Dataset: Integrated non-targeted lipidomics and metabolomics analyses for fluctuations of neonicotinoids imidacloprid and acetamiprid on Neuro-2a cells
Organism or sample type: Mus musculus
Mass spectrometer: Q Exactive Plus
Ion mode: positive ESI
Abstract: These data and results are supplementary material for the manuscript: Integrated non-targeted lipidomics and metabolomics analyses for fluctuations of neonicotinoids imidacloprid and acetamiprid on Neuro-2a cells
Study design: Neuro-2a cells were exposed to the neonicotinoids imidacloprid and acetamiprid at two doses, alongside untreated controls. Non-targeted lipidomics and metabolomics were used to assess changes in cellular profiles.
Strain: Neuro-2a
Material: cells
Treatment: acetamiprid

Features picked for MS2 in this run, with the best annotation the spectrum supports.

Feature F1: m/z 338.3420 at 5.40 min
60-100%:
83.0863 [C6H11+], 95.0861 [C7H11+], 97.1017 [C7H13+], 111.1172 [C8H15+]
25-60%:
57.0708 [C4H9+], 69.0707 [C5H9+], 71.0863 [C5H11+], 81.0706 [C6H9+], 109.1016 [C8H13+], 135.1171 [C10H15+]
Annotation?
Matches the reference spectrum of FA 22:1 amide: C22H43NO, ion [M+H]+. Compound class: fatty acid amide.

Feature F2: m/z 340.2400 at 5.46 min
60-100%:
164.1198 [C11H16O+•], 177.1276 [C12H17O+]
25-60%:
149.0963 [C10H13O+], 161.0963 [C11H13O+], 283.1693 [C19H23O2+], 284.1762
5-25%:
57.0708 [C4H9+], 83.0862, 97.1017, 296.2948
Best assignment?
Level 3: C23H32O2 | [M]+ | 2,2`-Methylenebis(6-tert-butyl-p-cresol) or isomer | Cc1cc(Cc2cc(C)cc(C(C)(C)C)c2O)c(O)c(C(C)(C)C)c1. (Benzenoids / Benzene and substituted derivatives)

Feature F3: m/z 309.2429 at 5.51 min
60-100%:
291.2320 [C19H31O2+], 309.2426 [C19H33O3+ precursor]
5-25%:
71.0863 [C5H11+], 81.0706 [C6H9+], 93.0705 [C7H9+], 95.0861 [C7H11+], 99.0810 [C6H11O+], 107.0860 [C8H11+], 165.1276 [C11H17O+], 193.1590 [C13H21O+]
Best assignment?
Composition C19H33O3+; not identified further. Estimated probability 1.00.

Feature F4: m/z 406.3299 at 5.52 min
60-100%:
360.3238 [C22H43NNaO+]
5-25%:
328.0156, 359.3123, 361.3278, 406.3304 [C23H45NNaO3+ precursor]
0-5%:
89.0604, 149.0231, 330.0123, 336.8026, 365.1618
What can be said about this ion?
Composition C23H45NNaO3+; not identified further. Another ion of the same compound would help confirm this. Estimated probability 0.97.

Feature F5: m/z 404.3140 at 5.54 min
60-100%:
358.3082 [C22H41NNaO+]
25-60%:
336.8025, 404.3170 [C23H43NNaO3+ precursor]
5-25%:
129.0185, 285.8144, 318.7930, 328.0146, 359.3112, 359.8192, 363.1627
What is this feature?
Composition C23H43NNaO3+; not identified further. Another ion of the same compound would help confirm this. Estimated probability 0.94.

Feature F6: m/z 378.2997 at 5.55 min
60-100%:
88.0763 [C4H10NO+]
5-25%:
71.0863 [C5H11+], 89.0604, 280.2276 [C17H30NO2+], 291.2320 [C19H31O2+], 332.2923
0-5%:
64.0168, 99.0809 [C6H11O+], 165.1275, 292.2344
Annotation?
Composition C23H40NO3+; not identified further. Estimated probability 0.98.

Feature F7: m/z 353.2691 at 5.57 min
60-100%:
291.2322 [C19H31O2+]
5-25%:
71.0864 [C5H11+], 95.0862 [C7H11+], 99.0810 [C6H11O+], 107.0861 [C8H11+], 165.1277 [C11H17O+], 193.1590 [C13H21O+], 235.1695 [C15H23O2+], 292.2355, 353.2695 [C21H37O4+ precursor]
What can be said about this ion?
Ion C21H37O4+, likely [M+H]+ of C21H36O4; structure open. Class: Fatty Acyls. Estimated probability 0.98.
Possible structures for C21H36O4 [M+H]+ (probability): CCCCCc1cc(C)c(CCCCCCCCC(=O)OCCO)o1 (in silico) 15%; CCCCc1oc(CCCCCCCCC(=O)OCCO)c(C)c1C (in silico) 3%; other 82%

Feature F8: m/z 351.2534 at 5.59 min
60-100%:
165.1277 [C11H17O+]
25-60%:
60.0817, 289.2166 [C19H29O2+]
5-25%:
71.0864 [C5H11+], 95.0861 [C7H11+], 99.0810 [C6H11O+], 109.0653 [C7H9O+], 252.2324, 291.2320 [C19H31O2+], 351.2532 [C21H35O4+ precursor]
What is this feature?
Ion C21H35O4+, likely [M+H]+ of C21H34O4; structure open. Estimated probability 0.96.

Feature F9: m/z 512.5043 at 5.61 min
60-100%:
256.2636 [C16H34NO+], 283.2633 [C18H35O2+]
25-60%:
512.5042 [C32H66NO3+ precursor]
5-25%:
57.0707 [C4H9+], 71.0864 [C5H11+], 85.1018 [C6H13+], 129.0548 [C6H9O3+], 228.2324 [C14H30NO+], 257.2669, 284.2666
Identity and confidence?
Composition C32H66NO3+; not identified further. Class: Fatty Acyls. Estimated probability 0.94.

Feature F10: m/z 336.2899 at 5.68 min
60-100%:
238.2166 [C15H28NO+], 291.2320 [C19H31O2+]
25-60%:
99.0809 [C6H11O+], 336.2897 [C21H38NO2+ precursor]
5-25%:
71.0863 [C5H11+], 128.1072 [C7H14NO+], 165.1275 [C11H17O+], 212.1646 [C12H22NO2+], 239.2201, 292.2354
What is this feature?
Ion C21H38NO2+, likely [M+H]+ of C21H37NO2; structure open. Estimated probability 0.73.

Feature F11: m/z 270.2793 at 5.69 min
60-100%:
158.1541 [C9H20NO+], 270.2794 [C17H36NO+ precursor]
5-25%:
57.0707 [C4H9+], 71.0863 [C5H11+], 159.1576
0-5%:
69.0707, 81.0705 [C6H9+], 83.0862, 95.0862 [C7H11+], 109.1016 [C8H13+]
Best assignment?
Ion C17H36NO+, likely [M+H]+ of C17H35NO; structure open. Estimated probability 0.94.
Possible structures for C17H35NO [M+H]+ (probability): N,N-bis(2-ethylhexyl)formamide, CCCCC(CC)CN(C=O)CC(CC)CCCC 28%; N,N-dioctylformamide, CCCCCCCCN(C=O)CCCCCCCC 6%; N-octylnonanamide, CCCCCCCCNC(=O)CCCCCCCC 4%; other 62%

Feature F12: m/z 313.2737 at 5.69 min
60-100%:
57.0708 [C4H9+], 71.0863 [C5H11+], 85.1018 [C6H13+], 95.0861 [C7H11+], 313.2737 [C19H37O3+ precursor]
25-60%:
57.0344 [C3H5O+], 81.0706 [C6H9+], 83.0862 [C6H11+], 97.1017 [C7H13+], 109.1016 [C8H13+]
What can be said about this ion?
Composition C19H37O3+; not identified further. Class: Glycerolipids. Estimated probability 1.00.

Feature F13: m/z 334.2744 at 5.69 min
60-100%:
165.1276 [C11H17O+]
5-25%:
71.0863 [C5H11+], 72.0452 [C3H6NO+], 95.0861 [C7H11+], 99.0810 [C6H11O+], 114.0917 [C6H12NO+], 182.1543 [C11H20NO+], 191.1432 [C13H19O+], 236.2010 [C15H26NO+], 289.2163 [C19H29O2+]
Best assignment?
Best ion formula, uncertain: C21H36NO2+. Estimated probability 0.63.

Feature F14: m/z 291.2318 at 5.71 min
60-100%:
165.1276 [C11H17O+], 291.2319 [C19H31O2+ precursor]
25-60%:
109.0652 [C7H9O+], 235.1693 [C15H23O2+]
5-25%:
71.0863 [C5H11+], 81.0705 [C6H9+], 93.0705 [C7H9+], 95.0861 [C7H11+], 99.0810 [C6H11O+], 107.0859 [C8H11+]
Which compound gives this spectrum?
Composition C19H31O2+; not identified further. Estimated probability 1.00.

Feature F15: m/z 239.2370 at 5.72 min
60-100%:
57.0707 [C4H9+], 71.0863 [C5H11+], 95.0861 [C7H11+]
25-60%:
67.0550 [C5H7+], 81.0705 [C6H9+], 83.0862 [C6H11+], 85.1018 [C6H13+], 109.1016 [C8H13+]
5-25%:
69.0707 [C5H9+], 97.1017 [C7H13+]
Annotation?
Composition C16H31O+; not identified further. Class: Fatty Acyls. Estimated probability 1.00.

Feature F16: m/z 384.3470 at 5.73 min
60-100%:
83.0862 [C6H11+], 95.0861 [C7H11+], 97.1017 [C7H13+], 111.1173 [C8H15+], 324.3264 [C21H42NO+], 338.3419 [C22H44NO+]
25-60%:
69.0707 [C5H9+], 109.1016 [C8H13+], 135.1171 [C10H15+], 303.3052 [C22H39+]
Annotation?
Ion C23H46NO3+, likely [M+H]+ of C23H45NO3; structure open. Estimated probability 0.94.

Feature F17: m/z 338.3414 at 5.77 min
60-100%:
83.0862 [C6H11+], 95.0861 [C7H11+], 97.1017 [C7H13+]
25-60%:
69.0707 [C5H9+], 71.0863 [C5H11+], 81.0706 [C6H9+], 109.1016 [C8H13+], 111.1173 [C8H15+], 121.1015 [C9H13+], 135.1169 [C10H15+]
Identity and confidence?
Composition C22H44NO+; not identified further. Class: Fatty Acyls. Estimated probability 0.98.

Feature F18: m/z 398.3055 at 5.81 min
60-100%:
91.0548 [C7H7+], 108.0812 [C7H10N+]
5-25%:
92.0581, 99.0809, 291.2319 [C19H31O2+], 300.2326 [C20H30NO+], 381.2786
0-5%:
71.0863, 109.0845, 165.1278 [C11H17O+]
Which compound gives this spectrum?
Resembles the [M+H]+ spectrum of FA 18:2 amide of benzylamine (m/z 370.3104); the precursor differs by +CO. 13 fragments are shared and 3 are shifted. Formula C26H39NO2, [M+H]+. The formula is firmer than the structure.

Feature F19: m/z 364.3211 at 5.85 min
60-100%:
74.0972 [C4H12N+]
5-25%:
57.0707 [C4H9+], 71.0863 [C5H11+], 99.0808 [C6H11O+], 266.2479 [C17H32NO+], 291.2319 [C19H31O2+], 364.3203 [C23H42NO2+ precursor]
0-5%:
165.1273, 184.1332 [C10H18NO2+], 292.2353
Which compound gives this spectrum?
Ion C23H42NO2+, likely [M+H]+ of C23H41NO2; structure open. Class: Fatty Acyls. Estimated probability 0.92.

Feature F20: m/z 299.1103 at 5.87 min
60-100%:
213.0734 [C8H14NaO5+], 299.1100 [C12H20NaO7+ precursor]
25-60%:
195.0630 [C8H12NaO4+]
5-25%:
95.0861 [C7H11+], 97.1015 [C7H13+], 127.0368 [C4H8NaO3+], 233.8999, 239.2368, 256.9161, 268.2637
Annotation?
Ion C12H20NaO7+, likely [M+Na]+ of C12H20O7; structure open. Estimated probability 0.99.
Possible structures for C12H20O7 [M+Na]+ (probability): 3R-[3R-(3R-Hydroxybutyryloxy)-butyryloxy)buteric acid, CC(O)CC(=O)OC(C)CC(=O)OC(C)CC(=O)O 21%; other 79%

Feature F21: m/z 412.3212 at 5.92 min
60-100%:
122.0967 [C8H12N+]
25-60%:
105.0703 [C8H9+]
5-25%:
123.1001, 291.2319 [C19H31O2+], 314.2477 [C21H32NO+]
0-5%:
71.0863, 99.0810 [C6H11O+], 106.0736, 371.1630, 412.3217 [C27H42NO2+ precursor]
Identity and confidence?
Composition C27H42NO2+; not identified further. Estimated probability 0.93.

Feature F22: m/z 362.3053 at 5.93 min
60-100%:
72.0815 [C4H10N+]
25-60%:
264.2324 [C17H30NO+], 362.3054 [C23H40NO2+ precursor]
5-25%:
291.2319 [C19H31O2+]
0-5%:
70.0659, 73.0848, 99.0809, 238.1802 [C14H24NO2+], 265.2359
Which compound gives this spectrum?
Composition C23H40NO2+; not identified further. Class: Pyrrolidines. Estimated probability 0.99.

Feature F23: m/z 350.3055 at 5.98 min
60-100%:
60.0816 [C3H10N+], 88.0763 [C4H10NO+], 350.3057 [C22H40NO2+ precursor]
25-60%:
67.9184, 171.1203, 252.2323 [C16H30NO+], 305.2472 [C20H33O2+]
5-25%:
95.0861 [C7H11+], 177.1639 [C13H21+], 184.0738
Best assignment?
C22H40NO2+ fits the precursor and fragments; [M+H]+ of C22H39NO2. Structure not assigned.

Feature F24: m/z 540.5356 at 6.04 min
60-100%:
256.2636 [C16H34NO+], 283.2634 [C18H35O2+], 284.2948 [C18H38NO+], 311.2946 [C20H39O2+], 540.5357 [C34H70NO3+ precursor]
5-25%:
89.0603, 257.2669, 284.2668, 285.2981, 312.2975
Identity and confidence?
Composition C34H70NO3+; not identified further. Estimated probability 0.99.

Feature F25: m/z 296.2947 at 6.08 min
60-100%:
296.2950 [C19H38NO+ precursor]
5-25%:
57.0708 [C4H9+], 71.0863 [C5H11+], 81.0706 [C6H9+], 83.0862 [C6H11+], 95.0861 [C7H11+], 97.1016 [C7H13+], 109.1016 [C8H13+], 114.0917 [C6H12NO+], 128.1073 [C7H14NO+]
What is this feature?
Best ion formula, uncertain: C19H38NO+. Estimated probability 0.87.

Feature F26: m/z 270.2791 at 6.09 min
60-100%:
270.2793 [C17H36NO+ precursor]
0-5%:
57.0707 [C4H9+], 69.0707 [C5H9+], 71.0863 [C5H11+], 83.0861 [C6H11+], 95.0860 [C7H11+], 97.1017 [C7H13+], 109.1016 [C8H13+], 135.1171 [C10H15+], 158.1541 [C9H20NO+]
Which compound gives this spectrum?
Ion C17H36NO+, likely [M+H]+ of C17H35NO; structure open. Estimated probability 0.93.

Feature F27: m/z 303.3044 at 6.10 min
60-100%:
121.1015 [C9H13+], 135.1170 [C10H15+], 149.1327 [C11H17+], 303.3050 [C22H39+ precursor]
25-60%:
81.0706 [C6H9+], 95.0861 [C7H11+], 107.0860 [C8H11+], 109.1016 [C8H13+], 163.1483 [C12H19+], 226.8937
What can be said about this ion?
Composition C22H39+; not identified further. Estimated probability 0.98.
Possible structures for C22H40O [M+H-H2O]+ (probability): 2-ethyl-3-[(2Z,5Z)-octadeca-2,5-dienyl]oxirane, CCCCCCCCCCCCC=CCC=CCC1OC1CC 5%; CCC=CCC=CCC=CC(O)CCCCCCCCCCC (in silico) 3%; 2-dodecyl-3-[(2Z,5Z)-octa-2,5-dienyl]oxirane, CCC=CCC=CCC1OC1CCCCCCCCCCCC 3%; other 89%

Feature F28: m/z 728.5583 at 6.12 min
60-100%:
339.2895 [C21H39O3+]
5-25%:
81.0706 [C6H9+], 83.0861 [C6H11+], 95.0861 [C7H11+], 97.1017 [C7H13+], 109.1016 [C8H13+], 118.0502 [C4H8NO3+], 121.1016 [C9H13+], 340.2925, 390.2769 [C20H41NO4P+]
Which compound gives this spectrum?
Composition C41H79NO7P+; not identified further. Class: Glycerophospholipids. Estimated probability 1.00.

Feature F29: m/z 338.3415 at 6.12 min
60-100%:
83.0862 [C6H11+], 95.0861 [C7H11+], 97.1017 [C7H13+]
25-60%:
69.0707 [C5H9+], 81.0705 [C6H9+], 109.1015 [C8H13+], 111.1172 [C8H15+], 114.0916 [C6H12NO+], 121.1014 [C9H13+], 135.1170 [C10H15+]
What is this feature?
Composition C22H44NO+; not identified further. Class: Fatty Acyls. Estimated probability 1.00.

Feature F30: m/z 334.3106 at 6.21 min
60-100%:
72.0815 [C4H10N+], 334.3102 [C22H40NO+ precursor]
25-60%:
98.0605 [C5H8NO+]
5-25%:
70.0659 [C4H8N+], 81.0705 [C6H9+], 95.0860 [C7H11+], 140.1071 [C8H14NO+], 154.1227 [C9H16NO+], 168.1384 [C10H18NO+], 182.1541 [C11H20NO+]
Annotation?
Composition C22H40NO+; not identified further. Class: Pyrrolidines. Estimated probability 1.00.

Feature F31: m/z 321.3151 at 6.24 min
60-100%:
69.0706 [C5H9+], 83.0862 [C6H11+], 95.0861 [C7H11+], 97.1017 [C7H13+], 109.1016 [C8H13+], 321.3153 [C22H41O+ precursor]
25-60%:
81.0706 [C6H9+], 111.1172 [C8H15+], 123.1172 [C9H15+], 135.1170 [C10H15+]
Best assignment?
Composition C22H41O+; not identified further. Class: Fatty Acyls. Estimated probability 1.00.

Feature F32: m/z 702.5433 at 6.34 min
60-100%:
184.0736 [C5H15NO4P+], 339.2896 [C21H39O3+]
5-25%:
81.0706 [C6H9+], 83.0862 [C6H11+], 95.0861 [C7H11+], 97.1017 [C7H13+], 121.1015 [C9H13+], 135.1169 [C10H15+], 266.2842 [C18H36N+], 364.2614 [C18H39NO4P+]
Which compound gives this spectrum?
Composition C39H77NO7P+; not identified further. Class: Glycerophospholipids. Estimated probability 0.99.

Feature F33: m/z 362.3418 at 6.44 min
60-100%:
100.1125 [C6H14N+]
25-60%:
83.0862 [C6H11+], 362.3418 [C24H44NO+ precursor]
5-25%:
69.0707 [C5H9+], 81.0705 [C6H9+], 95.0860 [C7H11+], 97.1017 [C7H13+], 109.1015 [C8H13+], 123.1172 [C9H15+], 280.2634 [C18H34NO+]
What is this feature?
Ion C24H44NO+, likely [M+H]+ of C24H43NO; structure open. Estimated probability 0.73.

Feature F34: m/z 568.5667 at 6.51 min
60-100%:
283.2633 [C18H35O2+], 284.2947 [C18H38NO+], 311.2944 [C20H39O2+], 312.3268 [C20H42NO+], 568.5667 [C36H74NO3+ precursor]
5-25%:
89.0603, 133.0860, 285.2981, 312.2968, 313.3285
Annotation?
Composition C36H74NO3+; not identified further. Estimated probability 0.99.

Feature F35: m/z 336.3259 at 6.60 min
60-100%:
81.0705 [C6H9+], 83.0862 [C6H11+], 95.0861 [C7H11+], 97.1017 [C7H13+], 109.1016 [C8H13+]
25-60%:
69.0707 [C5H9+], 121.1015 [C9H13+], 123.1171 [C9H15+], 135.1170 [C10H15+], 319.2996 [C22H39O+]
Annotation?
Ion C22H42NO+, likely [M+H]+ of C22H41NO; structure open. Estimated probability 0.92.

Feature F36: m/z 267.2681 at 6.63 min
60-100%:
57.0708 [C4H9+], 71.0863 [C5H11+], 95.0861 [C7H11+]
25-60%:
67.0550 [C5H7+], 81.0706 [C6H9+], 83.0862 [C6H11+], 85.1018 [C6H13+], 97.1017 [C7H13+], 109.1016 [C8H13+]
5-25%:
69.0707 [C5H9+]
What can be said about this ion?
Composition C18H35O+; not identified further. Class: Fatty Acyls. Estimated probability 1.00.

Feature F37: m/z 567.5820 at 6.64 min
60-100%:
284.2949 [C18H38NO+]
5-25%:
80.9486, 89.0603, 105.0704 [C8H9+], 119.0860 [C9H11+], 133.0862, 283.2629 [C18H35O2+], 285.2979, 311.2943 [C20H39O2+], 312.3253
Which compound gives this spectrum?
Composition C36H75N2O2+; not identified further. Estimated probability 0.97.

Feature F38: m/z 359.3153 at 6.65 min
60-100%:
57.0707 [C4H9+], 71.0863 [C5H11+], 85.1018 [C6H13+], 95.0861 [C7H11+]
25-60%:
81.0705 [C6H9+], 83.0861 [C6H11+], 97.1017 [C7H13+], 109.1015 [C8H13+], 297.2981, 341.3057 [C21H41O3+]
Annotation?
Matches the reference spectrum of MG 18:0: C21H42O4, ion [M+H]+. Belongs to monoacylglycerol.
